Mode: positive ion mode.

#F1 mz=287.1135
strong (>30%): 175.086 [C10H11N2O+ (loss of C4H4N2O2)] 230.092 [C12H12N3O2+ (loss of C2H3NO)]
medium (5-30%): 273.097 [C13H13N4O3+ (loss of CH2)] 157.076 [C10H9N2+ (loss of C4H6N2O3)] 186.103 [C11H12N3+ (loss of C3H3NO3)] 255.088 [C13H11N4O2+ (loss of CH4O)] 257.103 [C13H13N4O2+ (loss of CH2O)] 202.097 [C11H12N3O+ (loss of C3H3NO2)]
weak (<5%): 184.087 230.071 176.089 231.097
Call: Ion C14H15N4O3+, likely [M+H]+ of C14H14N4O3; structure open. Likely class: Pteridines and derivatives. Observed at 3.2 min.
Chance of each structure for C14H14N4O3 [M+H]+: 10-(methoxymethyl)-7,8-dimethylbenzo[g]pteridine-2,4-dione, COCn1c2nc(=O)[nH]c(=O)c-2nc2cc(C)c(C)cc21, p=0.32; 10-(2-hydroxyethyl)-7,8-dimethylbenzo[g]pteridine-2,4-dione, Cc1cc2nc3c(=O)[nH]c(=O)nc-3n(CCO)c2cc1C, p=0.08; COCn1c(=O)nc(O)c2nc3cc(C)c(C)cc3nc21 (in silico), p=0.04; Cc1cc2c(cc1C)[n+]([O-])c1c(=O)n(C)c(=O)nc-1n2C, p=0.03; none of these, p=0.53

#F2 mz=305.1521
strong (>30%): 159.084 [C8H15OS+ (loss of C5H10N2O3)] 287.141 [C13H23N2O3S+ (loss of H2O)]
medium (5-30%): 179.048 [C5H11N2O3S+ (loss of C8H14O)] 162.022 [C5H8NO3S+ (loss of C8H17NO)] 127.112 [C8H15O+ (loss of C5H10N2O3S)] 76.022 [C2H6NS+] 109.101 [C8H13+ (loss of C5H12N2O4S)] 144.011 [C5H6NO2S+ (loss of C8H19NO2)]
weak (<5%): 71.086 [C5H11+] 69.103 57.034 88.038 78.056 53.045
Call: Ion C13H25N2O4S+, likely [M+H]+ of C13H24N2O4S; structure open. Likely class: Carboxylic acids and derivatives. Observed at 3.3 min.
Chance of each structure for C13H24N2O4S [M+H]+: CCCCCC(=O)CCSCC(N)C(=O)NCC(=O)O (in silico), p=0.22; none of these, p=0.78

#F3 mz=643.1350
strong (>30%): 333.062
medium (5-30%): 86.096 [C5H12N+] 70.065 [C4H8N+] 334.064
weak (<5%): 104.107 [C5H14NO+] 84.044 72.081 110.071 84.081 120.080
Call: Ion formula C24H28N8NaO8S2+; adduct and structure open. Likely class: Benzene and substituted derivatives. This ion alone may not settle the call. Observed at 3.6 min.

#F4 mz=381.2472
strong (>30%): 59.050 [C3H7O+] 131.070 [C6H11O3+]
medium (5-30%): 103.075 [C5H11O2+]
weak (<5%): 117.091 300.878 220.979 348.392
Call: Ion C18H37O8+, likely [M+H]+ of C18H36O8; structure open. Likely class: Organooxygen compounds. Observed at 3.9 min.
Chance of each structure for C18H36O8 [M+H]+: CC(O)COC(C)COC(C)COC(C)COC(C)COC(C)C(=O)O (in silico), p=0.18; CC(O)COC(C)COC(C)COC(C)C(=O)OC(C)COC(C)CO, p=0.05; CC(O)COC(C)COC(C)COC(C)COC(C)COCCC(=O)O, p=0.03; none of these, p=0.74

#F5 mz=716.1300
strong (>30%): 86.096 [C5H12N+] 84.044 [C4H6NO+] 84.081 [C5H10N+] 129.102 [C6H13N2O+] 102.055 [C4H8NO2+]
medium (5-30%): 120.081 [C8H10N+] 56.050 [C3H6N+] 70.065 [C4H8N+] 74.060 [C3H8NO+] 87.055 [C3H7N2O+] 104.053 [C4H10NS+] 72.081 [C4H10N+] 76.022 [C2H6NS+] 101.071 [C4H9N2O+] 88.039 [C3H6NO2+] 187.144 [C9H19N2O2+] 61.011 [C2H5S+] 146.063 [C6H12NOS+]
Call: Best formula C20H33N3O23S as [M+H]+; not identified further. Observed at 4.0 min.

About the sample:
Source: Mus musculus
MS platform: Q Exactive
Preparation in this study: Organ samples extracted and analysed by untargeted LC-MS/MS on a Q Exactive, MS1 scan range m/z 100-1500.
This injection: sex: female
Study: ABX 3D Mouse Plates 22-28
Repository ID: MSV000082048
